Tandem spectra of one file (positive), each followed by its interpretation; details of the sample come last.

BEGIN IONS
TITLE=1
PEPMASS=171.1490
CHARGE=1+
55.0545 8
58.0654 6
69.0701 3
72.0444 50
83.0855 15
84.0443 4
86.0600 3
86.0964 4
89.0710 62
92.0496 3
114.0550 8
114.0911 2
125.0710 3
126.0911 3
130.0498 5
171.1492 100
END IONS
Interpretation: C9H19N2O+; most likely C9H18N2O as [M+H]+. No structure assigned. Eluted at 10.8 min.
Fragment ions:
55.0545 = C4H7+
58.0654 = C3H8N+
69.0701 = C5H9+
72.0444 = C3H6NO+ (loss of C6H13N)
83.0855 = C6H11+ (loss of C3H8N2O)
84.0443 = C4H6NO+ (loss of C5H13N)
86.0600 = C4H8NO+ (loss of C5H11N)
86.0964 = C5H12N+ (loss of C4H7NO)
89.0710 = C3H9N2O+ (loss of C6H10)
92.0496 = C6H6N+ (loss of C3H13NO)
114.0911 = C6H12NO+ (loss of C3H7N)
126.0911 = C7H12NO+ (loss of C2H7N)
171.1492 = C9H19N2O+ (precursor)
Candidates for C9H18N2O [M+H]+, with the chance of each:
3-Cyclohexyl-1,1-dimethylurea, CN(C)C(=O)NC1CCCCC1: 0.37
none of these: 0.63

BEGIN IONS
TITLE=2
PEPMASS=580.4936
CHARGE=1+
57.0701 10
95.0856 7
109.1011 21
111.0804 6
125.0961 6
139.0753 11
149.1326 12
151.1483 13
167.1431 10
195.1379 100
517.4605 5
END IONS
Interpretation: C35H66NO5+; most likely C35H62O5 as [M+NH4]+. No structure assigned. Eluted at 10.9 min.
Fragment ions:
57.0701 = C4H9+
95.0856 = C7H11+
109.1011 = C8H13+
111.0804 = C7H11O+
125.0961 = C8H13O+
139.0753 = C8H11O2+
149.1326 = C11H17+
151.1483 = C11H19+
167.1431 = C11H19O+
195.1379 = C12H19O2+
517.4605 = C34H61O3+ (loss of CH5NO2)

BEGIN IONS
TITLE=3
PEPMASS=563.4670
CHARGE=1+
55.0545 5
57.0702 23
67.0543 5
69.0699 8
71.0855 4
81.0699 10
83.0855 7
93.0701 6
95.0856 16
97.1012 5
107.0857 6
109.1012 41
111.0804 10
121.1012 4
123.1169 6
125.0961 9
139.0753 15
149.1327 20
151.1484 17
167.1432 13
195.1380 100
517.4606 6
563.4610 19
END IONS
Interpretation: Ion formula probably C35H63O5+. Eluted at 11.0 min.
Fragment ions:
55.0545 = C4H7+
57.0702 = C4H9+
67.0543 = C5H7+
69.0699 = C5H9+
71.0855 = C5H11+
81.0699 = C6H9+
83.0855 = C6H11+
93.0701 = C7H9+
95.0856 = C7H11+
97.1012 = C7H13+
107.0857 = C8H11+
109.1012 = C8H13+
111.0804 = C7H11O+
121.1012 = C9H13+
123.1169 = C9H15+
125.0961 = C8H13O+
139.0753 = C8H11O2+
149.1327 = C11H17+
151.1484 = C11H19+
167.1432 = C11H19O+
195.1380 = C12H19O2+
517.4606 = C34H61O3+ (loss of CH2O2)
563.4610 = C35H63O5+ (precursor)

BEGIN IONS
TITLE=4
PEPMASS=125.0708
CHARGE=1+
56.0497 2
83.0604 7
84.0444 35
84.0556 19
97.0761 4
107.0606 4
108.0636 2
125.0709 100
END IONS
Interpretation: Ion formula C6H9N2O+; adduct and structure open. Eluted at 10.9 min.
Fragment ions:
56.0497 = C3H6N+ (loss of C3H3NO)
83.0604 = C4H7N2+ (loss of C2H2O)
84.0444 = C4H6NO+ (loss of C2H3N)
97.0761 = C5H9N2+ (loss of CO)
107.0606 = C6H7N2+ (loss of H2O)
125.0709 = C6H9N2O+ (precursor)

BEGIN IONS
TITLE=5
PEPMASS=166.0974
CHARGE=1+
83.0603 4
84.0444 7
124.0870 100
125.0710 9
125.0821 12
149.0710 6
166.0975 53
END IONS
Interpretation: C8H12N3O+; most likely C8H11N3O as [M+H]+. No structure assigned. Eluted at 11.0 min.
Fragment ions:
83.0603 = C4H7N2+ (loss of C4H5NO)
84.0444 = C4H6NO+ (loss of C4H6N2)
124.0870 = C6H10N3+ (loss of C2H2O)
125.0710 = C6H9N2O+ (loss of C2H3N)
149.0710 = C8H9N2O+ (loss of NH3)
166.0975 = C8H12N3O+ (precursor)
Candidates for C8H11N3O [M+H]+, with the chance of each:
N-(2,5-dimethylpyrimidin-4-yl)acetamide, CC(=O)Nc1nc(C)ncc1C (in silico): 0.09
CC(=O)Nc1cnc(C)nc1C (in silico): 0.04
CC(=O)Nc1nc(C)cnc1C (in silico): 0.04
none of these: 0.83

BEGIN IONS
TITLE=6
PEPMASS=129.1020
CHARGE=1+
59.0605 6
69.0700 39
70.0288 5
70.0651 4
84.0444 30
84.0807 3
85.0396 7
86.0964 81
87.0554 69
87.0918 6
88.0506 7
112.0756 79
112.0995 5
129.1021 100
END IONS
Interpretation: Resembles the [M+H]+ spectrum of C3 1 N-Acyl Cadaverine (C=CC(=O)NCCCCCN, m/z 157.1335); the precursor differs by -C2H4. (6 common, 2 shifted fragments) So [M+H]+ of C6H12N2O. The formula is firmer than the structure. Eluted at 11.1 min.
Fragment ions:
69.0700 = C5H9+ (loss of CH4N2O)
70.0651 = C4H8N+ (loss of C2H5NO)
84.0444 = C4H6NO+ (loss of C2H7N)
84.0807 = C5H10N+ (loss of CH3NO)
86.0964 = C5H12N+ (loss of HNCO)
112.0756 = C6H10NO+ (loss of NH3)
129.1021 = C6H13N2O+ (precursor)

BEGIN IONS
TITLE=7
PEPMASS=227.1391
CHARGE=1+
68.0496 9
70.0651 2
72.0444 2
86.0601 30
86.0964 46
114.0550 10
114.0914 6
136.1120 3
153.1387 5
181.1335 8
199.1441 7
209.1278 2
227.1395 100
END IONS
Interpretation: C11H19N2O3+; most likely C11H18N2O3 as [M+H]+. No structure assigned. Eluted at 10.8 min.
Fragment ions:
68.0496 = C4H6N+
70.0651 = C4H8N+
72.0444 = C3H6NO+
86.0601 = C4H8NO+
86.0964 = C5H12N+
114.0550 = C5H8NO2+
114.0914 = C6H12NO+
136.1120 = C9H14N+ (loss of C2H5NO3)
153.1387 = C9H17N2+ (loss of C2H2O3)
181.1335 = C10H17N2O+ (loss of CH2O2)
199.1441 = C10H19N2O2+ (loss of CO)
209.1278 = C11H17N2O2+ (loss of H2O)
227.1395 = C11H19N2O3+ (precursor)
Candidates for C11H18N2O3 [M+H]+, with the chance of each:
CC(C)CC1NC(=O)C2C(O)CCN2C1=O: 0.27
cyclo(L-Leu-L-4-Hyp), CC(C)CC1NC(=O)C2CC(O)CN2C1=O: 0.12
cyclo(2-Hydroxy-Pro-Leu), CC(C)CC1NC(=O)C2(O)CCCN2C1=O: 0.09
CCC(C)C1NC(=O)C2C(O)CCN2C1=O: 0.06
CC(C)CC1N=C(O)C2CCC(O)N2C1=O: 0.06
none of these: 0.40

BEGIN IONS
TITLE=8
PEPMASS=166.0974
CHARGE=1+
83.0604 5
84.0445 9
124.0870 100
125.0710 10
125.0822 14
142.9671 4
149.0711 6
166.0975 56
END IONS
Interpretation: C8H12N3O+; most likely C8H11N3O as [M+H]+. No structure assigned. Eluted at 10.9 min.
Fragment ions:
83.0604 = C4H7N2+ (loss of C4H5NO)
84.0445 = C4H6NO+ (loss of C4H6N2)
124.0870 = C6H10N3+ (loss of C2H2O)
125.0710 = C6H9N2O+ (loss of C2H3N)
149.0711 = C8H9N2O+ (loss of NH3)
166.0975 = C8H12N3O+ (precursor)
Candidates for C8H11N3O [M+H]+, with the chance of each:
N-(2,5-dimethylpyrimidin-4-yl)acetamide, CC(=O)Nc1nc(C)ncc1C (in silico): 0.09
CC(=O)Nc1cnc(C)nc1C (in silico): 0.04
CC(=O)Nc1nc(C)cnc1C (in silico): 0.04
none of these: 0.83

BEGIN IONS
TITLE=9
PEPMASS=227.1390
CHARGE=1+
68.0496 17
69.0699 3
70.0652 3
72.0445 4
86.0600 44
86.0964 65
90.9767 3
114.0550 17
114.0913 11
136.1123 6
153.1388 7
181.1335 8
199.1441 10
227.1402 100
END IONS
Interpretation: Putatively cyclo(L-Leu-L-4-Hyp) (C11H18N2O3, [M+H]+): CC(C)CC1NC(=O)C2CC(O)CN2C1=O Isomers are not excluded. Eluted at 11.1 min.
Fragment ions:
68.0496 = C4H6N+
86.0600 = C4H8NO+
86.0964 = C5H12N+
114.0550 = C5H8NO2+
114.0913 = C6H12NO+
136.1123 = C9H14N+ (loss of C2H5NO3)
153.1388 = C9H17N2+ (loss of C2H2O3)
181.1335 = C10H17N2O+ (loss of CH2O2)
199.1441 = C10H19N2O2+ (loss of CO)
227.1402 = C11H19N2O3+ (precursor)

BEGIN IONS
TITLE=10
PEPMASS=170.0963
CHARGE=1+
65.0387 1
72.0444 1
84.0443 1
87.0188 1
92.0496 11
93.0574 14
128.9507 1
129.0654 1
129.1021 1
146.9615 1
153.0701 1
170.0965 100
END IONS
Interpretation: Ion formula C12H12N+; adduct and structure open. Likely class: Benzene and substituted derivatives. Eluted at 11.0 min.
Fragment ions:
65.0387 = C5H5+
92.0496 = C6H6N+ (loss of C6H6)
93.0574 = C6H7N+•
153.0701 = C12H9+ (loss of NH3)
170.0965 = C12H12N+ (precursor)

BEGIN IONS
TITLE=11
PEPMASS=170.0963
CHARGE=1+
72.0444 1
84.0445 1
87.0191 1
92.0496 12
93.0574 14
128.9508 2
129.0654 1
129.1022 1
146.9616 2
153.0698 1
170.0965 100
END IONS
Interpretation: Ion formula C12H12N+; adduct and structure open. Eluted at 10.8 min.
Fragment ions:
92.0496 = C6H6N+ (loss of C6H6)
93.0574 = C6H7N+•
153.0698 = C12H9+ (loss of NH3)
170.0965 = C12H12N+ (precursor)

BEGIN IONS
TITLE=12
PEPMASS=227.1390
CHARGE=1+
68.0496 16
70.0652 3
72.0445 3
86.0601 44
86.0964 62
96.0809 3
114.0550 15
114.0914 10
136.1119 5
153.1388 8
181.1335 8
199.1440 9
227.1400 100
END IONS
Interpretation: [M+H]+ of cyclo(L-Leu-L-4-Hyp) (C11H18N2O3); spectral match. C1(CC(C)C)NC(=O)C2CC(O)CN2C1=O Stereochemistry is not determined. Eluted at 11.0 min.
Fragment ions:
68.0496 = C4H6N+
72.0445 = C3H6NO+
86.0601 = C4H8NO+
86.0964 = C5H12N+
114.0550 = C5H8NO2+
114.0914 = C6H12NO+
136.1119 = C9H14N+ (loss of C2H5NO3)
153.1388 = C9H17N2+ (loss of C2H2O3)
181.1335 = C10H17N2O+ (loss of CH2O2)
199.1440 = C10H19N2O2+ (loss of CO)
227.1400 = C11H19N2O3+ (precursor)

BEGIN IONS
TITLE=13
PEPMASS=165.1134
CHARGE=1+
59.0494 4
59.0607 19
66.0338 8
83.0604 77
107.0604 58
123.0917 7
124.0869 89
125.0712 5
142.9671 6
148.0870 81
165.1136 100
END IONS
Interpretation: Ion formula C8H13N4+; adduct and structure open. Eluted at 10.8 min.
Fragment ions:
59.0607 = C2H7N2+
66.0338 = C4H4N+ (loss of C4H9N3)
83.0604 = C4H7N2+ (loss of C4H6N2)
107.0604 = C6H7N2+ (loss of C2H6N2)
123.0917 = C7H11N2+ (loss of CH2N2)
124.0869 = C6H10N3+ (loss of C2H3N)
148.0870 = C8H10N3+ (loss of NH3)
165.1136 = C8H13N4+ (precursor)

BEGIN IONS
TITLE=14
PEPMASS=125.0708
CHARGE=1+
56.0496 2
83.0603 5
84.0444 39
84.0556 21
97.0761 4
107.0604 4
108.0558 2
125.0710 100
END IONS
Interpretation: Ion formula C6H9N2O+; adduct and structure open. Eluted at 11.0 min.
Fragment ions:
56.0496 = C3H6N+ (loss of C3H3NO)
83.0603 = C4H7N2+ (loss of C2H2O)
84.0444 = C4H6NO+ (loss of C2H3N)
97.0761 = C5H9N2+ (loss of CO)
107.0604 = C6H7N2+ (loss of H2O)
125.0710 = C6H9N2O+ (precursor)

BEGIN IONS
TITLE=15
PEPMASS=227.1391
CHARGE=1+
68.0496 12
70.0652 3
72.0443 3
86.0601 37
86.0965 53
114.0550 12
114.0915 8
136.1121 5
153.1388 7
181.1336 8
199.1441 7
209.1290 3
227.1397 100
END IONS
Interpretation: Putatively cyclo(L-Leu-L-4-Hyp) (C11H18N2O3, [M+H]+): CC(C)CC1NC(=O)C2CC(O)CN2C1=O Regioisomers cannot be ruled out by MS2. Eluted at 10.9 min.
Fragment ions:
68.0496 = C4H6N+
86.0601 = C4H8NO+
86.0965 = C5H12N+
114.0550 = C5H8NO2+
114.0915 = C6H12NO+
136.1121 = C9H14N+ (loss of C2H5NO3)
153.1388 = C9H17N2+ (loss of C2H2O3)
181.1336 = C10H17N2O+ (loss of CH2O2)
199.1441 = C10H19N2O2+ (loss of CO)
227.1397 = C11H19N2O3+ (precursor)

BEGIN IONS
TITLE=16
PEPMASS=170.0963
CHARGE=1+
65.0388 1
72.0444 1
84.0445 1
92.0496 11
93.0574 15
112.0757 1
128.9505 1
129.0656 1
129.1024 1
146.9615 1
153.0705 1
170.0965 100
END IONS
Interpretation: Ion formula C12H12N+; adduct and structure open. Eluted at 10.9 min.
Fragment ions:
65.0388 = C5H5+
92.0496 = C6H6N+ (loss of C6H6)
93.0574 = C6H7N+•
153.0705 = C12H9+ (loss of NH3)
170.0965 = C12H12N+ (precursor)

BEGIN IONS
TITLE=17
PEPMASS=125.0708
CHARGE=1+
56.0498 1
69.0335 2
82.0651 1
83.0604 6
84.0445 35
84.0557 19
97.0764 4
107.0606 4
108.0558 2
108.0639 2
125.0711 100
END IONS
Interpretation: Ion formula C6H9N2O+; adduct and structure open. Eluted at 10.7 min.
Fragment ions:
56.0498 = C3H6N+ (loss of C3H3NO)
69.0335 = C4H5O+ (loss of C2H4N2)
82.0651 = C5H8N+ (loss of HNCO)
83.0604 = C4H7N2+ (loss of C2H2O)
84.0445 = C4H6NO+ (loss of C2H3N)
97.0764 = C5H9N2+ (loss of CO)
107.0606 = C6H7N2+ (loss of H2O)
125.0711 = C6H9N2O+ (precursor)

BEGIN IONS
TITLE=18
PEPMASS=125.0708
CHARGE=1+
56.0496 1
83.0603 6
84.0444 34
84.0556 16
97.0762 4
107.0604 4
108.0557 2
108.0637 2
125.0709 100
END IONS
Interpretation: Ion formula C6H9N2O+; adduct and structure open. Eluted at 10.8 min.
Fragment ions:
56.0496 = C3H6N+ (loss of C3H3NO)
83.0603 = C4H7N2+ (loss of C2H2O)
84.0444 = C4H6NO+ (loss of C2H3N)
97.0762 = C5H9N2+ (loss of CO)
107.0604 = C6H7N2+ (loss of H2O)
125.0709 = C6H9N2O+ (precursor)

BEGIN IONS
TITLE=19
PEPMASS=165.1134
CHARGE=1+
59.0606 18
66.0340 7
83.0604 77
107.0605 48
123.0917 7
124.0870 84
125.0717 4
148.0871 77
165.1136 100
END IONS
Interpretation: Ion formula C8H13N4+; adduct and structure open. Eluted at 11.0 min.
Fragment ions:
59.0606 = C2H7N2+
66.0340 = C4H4N+ (loss of C4H9N3)
83.0604 = C4H7N2+ (loss of C4H6N2)
107.0605 = C6H7N2+ (loss of C2H6N2)
123.0917 = C7H11N2+ (loss of CH2N2)
124.0870 = C6H10N3+ (loss of C2H3N)
148.0871 = C8H10N3+ (loss of NH3)
165.1136 = C8H13N4+ (precursor)

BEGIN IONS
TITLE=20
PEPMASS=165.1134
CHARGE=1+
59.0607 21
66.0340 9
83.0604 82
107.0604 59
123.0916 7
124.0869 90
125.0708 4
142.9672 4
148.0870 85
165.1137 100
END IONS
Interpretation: Ion formula C8H13N4+; adduct and structure open. Eluted at 10.9 min.
Fragment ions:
59.0607 = C2H7N2+
66.0340 = C4H4N+ (loss of C4H9N3)
83.0604 = C4H7N2+ (loss of C4H6N2)
107.0604 = C6H7N2+ (loss of C2H6N2)
123.0916 = C7H11N2+ (loss of CH2N2)
124.0869 = C6H10N3+ (loss of C2H3N)
148.0870 = C8H10N3+ (loss of NH3)
165.1137 = C8H13N4+ (precursor)

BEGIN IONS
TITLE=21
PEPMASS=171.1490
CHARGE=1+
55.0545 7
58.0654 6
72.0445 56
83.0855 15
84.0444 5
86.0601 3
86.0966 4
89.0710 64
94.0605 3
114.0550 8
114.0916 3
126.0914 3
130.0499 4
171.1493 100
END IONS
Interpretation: C9H19N2O+; most likely C9H18N2O as [M+H]+. No structure assigned. Eluted at 10.9 min.
Fragment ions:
55.0545 = C4H7+
58.0654 = C3H8N+
72.0445 = C3H6NO+ (loss of C6H13N)
83.0855 = C6H11+ (loss of C3H8N2O)
84.0444 = C4H6NO+ (loss of C5H13N)
86.0601 = C4H8NO+ (loss of C5H11N)
86.0966 = C5H12N+ (loss of C4H7NO)
89.0710 = C3H9N2O+ (loss of C6H10)
114.0916 = C6H12NO+ (loss of C3H7N)
126.0914 = C7H12NO+ (loss of C2H7N)
171.1493 = C9H19N2O+ (precursor)
Candidates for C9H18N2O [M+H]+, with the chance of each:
3-Cyclohexyl-1,1-dimethylurea, CN(C)C(=O)NC1CCCCC1: 0.37
none of these: 0.63

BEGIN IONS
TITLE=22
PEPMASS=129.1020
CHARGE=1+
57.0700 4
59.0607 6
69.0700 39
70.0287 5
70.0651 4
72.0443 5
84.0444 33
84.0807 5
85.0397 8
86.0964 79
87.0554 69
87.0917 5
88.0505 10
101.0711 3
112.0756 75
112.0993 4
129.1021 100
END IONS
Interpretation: C6H13N2O+; most likely C6H12N2O as [M+H]+. No structure assigned. Eluted at 11.0 min.
Fragment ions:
57.0700 = C4H9+ (loss of C2H4N2O)
59.0607 = C2H7N2+ (loss of C4H6O)
69.0700 = C5H9+ (loss of CH4N2O)
70.0287 = C3H4NO+ (loss of C3H9N)
70.0651 = C4H8N+ (loss of C2H5NO)
72.0443 = C3H6NO+ (loss of C3H7N)
84.0444 = C4H6NO+ (loss of C2H7N)
84.0807 = C5H10N+ (loss of CH3NO)
85.0397 = C3H5N2O+ (loss of C3H8)
86.0964 = C5H12N+ (loss of HNCO)
87.0554 = C3H7N2O+ (loss of C3H6)
87.0917 = C4H11N2+ (loss of C2H2O)
101.0711 = C4H9N2O+ (loss of C2H4)
112.0756 = C6H10NO+ (loss of NH3)
129.1021 = C6H13N2O+ (precursor)
Candidates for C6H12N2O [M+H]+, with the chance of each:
pent-1-enylurea, CCCC=CNC(N)=O: 0.15
piperidine-1-carboxamide, NC(=O)N1CCCCC1: 0.09
2-imino-4-methylpentanamide, CC(C)CC(=N)C(N)=O: 0.04
none of these: 0.72

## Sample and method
Source: Labrenzia alba
Instrument: Q Exactive Plus
Study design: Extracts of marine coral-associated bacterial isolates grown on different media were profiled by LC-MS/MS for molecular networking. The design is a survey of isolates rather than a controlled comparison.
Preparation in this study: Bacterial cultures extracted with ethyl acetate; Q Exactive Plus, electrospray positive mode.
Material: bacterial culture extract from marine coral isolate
Method: Q Exactive Plus, positive ESI
Extract: ethyl acetate
Data set: 18 Bacterial Strains 03092020
